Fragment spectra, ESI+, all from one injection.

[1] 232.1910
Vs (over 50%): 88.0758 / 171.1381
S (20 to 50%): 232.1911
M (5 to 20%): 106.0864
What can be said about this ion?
Ion formula C12H26NO3+; adduct and structure open. Likely class: Fatty Acyls. tR 418 s.
Peaks: 232.1911 C12H26NO3+ (precursor); 171.1381 C10H19O2+ loss of C2H7NO; 106.0864 C4H12NO2+; 88.0758 C4H10NO+

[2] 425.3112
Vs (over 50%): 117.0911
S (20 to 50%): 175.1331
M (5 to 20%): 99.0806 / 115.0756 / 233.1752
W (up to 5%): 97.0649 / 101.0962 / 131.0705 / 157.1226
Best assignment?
Ion formula C21H45O8+; adduct and structure open. Likely class: Organooxygen compounds. tR 417 s.
Peaks: 233.1752 C12H25O4+; 175.1331 C9H19O3+; 117.0911 C6H13O2+; 115.0756 C6H11O2+; 101.0962 C6H13O+; 99.0806 C6H11O+

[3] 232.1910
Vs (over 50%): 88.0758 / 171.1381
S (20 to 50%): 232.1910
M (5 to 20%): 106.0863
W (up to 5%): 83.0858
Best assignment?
Likely formula C12H25NO3 ([M+H]+, ion C12H26NO3+). tR 430 s.
Candidates for C12H25NO3 [M+H]+, with the chance of each: N,N-bis(2-hydroxyethyl)octanamide, CCCCCCCC(=O)N(CCO)CCO (0.41); 2-(2-hydroxyethylamino)ethyl octanoate, CCCCCCCC(=O)OCCNCCO (0.20); none of these (0.39)
Peaks: 232.1910 C12H26NO3+ (precursor); 171.1381 C10H19O2+ loss of C2H7NO; 106.0863 C4H12NO2+; 88.0758 C4H10NO+

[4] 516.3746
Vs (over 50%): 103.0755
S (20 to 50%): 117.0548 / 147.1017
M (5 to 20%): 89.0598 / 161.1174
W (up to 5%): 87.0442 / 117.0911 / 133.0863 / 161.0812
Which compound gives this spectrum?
Likely formula C24H50O10 ([M+NH4]+, ion C24H54NO10+). Likely class: Organooxygen compounds. tR 419 s.
Peaks: 161.1174 C8H17O3+; 161.0812 C7H13O4+; 147.1017 C7H15O3+; 117.0548 C5H9O3+; 103.0755 C5H11O2+; 89.0598 C4H9O2+

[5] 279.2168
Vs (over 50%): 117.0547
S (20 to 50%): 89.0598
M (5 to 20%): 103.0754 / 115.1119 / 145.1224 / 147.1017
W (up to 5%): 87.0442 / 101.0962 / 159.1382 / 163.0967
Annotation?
Best ion formula, uncertain: C14H31O5+. tR 426 s.
Peaks: 147.1017 C7H15O3+; 145.1224 C8H17O2+; 117.0547 C5H9O3+; 115.1119 C7H15O+; 103.0754 C5H11O2+; 89.0598 C4H9O2+; 87.0442 C4H7O2+

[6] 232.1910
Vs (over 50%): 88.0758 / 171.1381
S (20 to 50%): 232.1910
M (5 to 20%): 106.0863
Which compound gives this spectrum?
Ion formula C12H26NO3+; adduct and structure open. Likely class: Fatty Acyls. tR 424 s.
Peaks: 232.1910 C12H26NO3+ (precursor); 171.1381 C10H19O2+ loss of C2H7NO; 106.0863 C4H12NO2+; 88.0758 C4H10NO+

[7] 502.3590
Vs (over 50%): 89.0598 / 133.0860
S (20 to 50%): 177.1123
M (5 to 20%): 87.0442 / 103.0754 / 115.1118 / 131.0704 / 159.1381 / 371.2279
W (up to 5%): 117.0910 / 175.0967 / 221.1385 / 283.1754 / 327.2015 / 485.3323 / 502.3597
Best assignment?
Likely formula C23H48O10 ([M+NH4]+, ion C23H52NO10+). tR 429 s.
Candidates for C23H48O10 [M+NH4]+, with the chance of each: CCCCCOCCOCCOCCOCCOCCOCCOCCOCCOCCO (0.34); CC(C)CCOCCOCCOCCOCCOCCOCCOCCOCCOCCO (0.15); CCC(C)COCCOCCOCCOCCOCCOCCOCCOCCOCCO (0.11); none of these (0.40)
Peaks: 502.3597 C23H52NO10+ (precursor); 485.3323 C23H49O10+ loss of NH3; 371.2279 C16H35O9+; 221.1385 C10H21O5+; 177.1123 C8H17O4+; 159.1381 C9H19O2+; 131.0704 C6H11O3+; 115.1118 C7H15O+; 103.0754 C5H11O2+; 89.0598 C4H9O2+; 87.0442 C4H7O2+

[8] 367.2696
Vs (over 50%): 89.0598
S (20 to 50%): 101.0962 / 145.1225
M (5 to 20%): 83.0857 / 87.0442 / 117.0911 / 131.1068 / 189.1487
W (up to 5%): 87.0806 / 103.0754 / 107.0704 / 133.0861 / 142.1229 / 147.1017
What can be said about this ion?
Likely formula C18H38O7 ([M+H]+, ion C18H39O7+). tR 432 s.
Peaks: 189.1487 C10H21O3+; 145.1225 C8H17O2+; 131.1068 C7H15O2+; 117.0911 C6H13O2+; 101.0962 C6H13O+; 89.0598 C4H9O2+; 87.0442 C4H7O2+; 83.0857 C6H11+

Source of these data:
Source given for the study: environmental samples
Instrument: Q Exactive
Study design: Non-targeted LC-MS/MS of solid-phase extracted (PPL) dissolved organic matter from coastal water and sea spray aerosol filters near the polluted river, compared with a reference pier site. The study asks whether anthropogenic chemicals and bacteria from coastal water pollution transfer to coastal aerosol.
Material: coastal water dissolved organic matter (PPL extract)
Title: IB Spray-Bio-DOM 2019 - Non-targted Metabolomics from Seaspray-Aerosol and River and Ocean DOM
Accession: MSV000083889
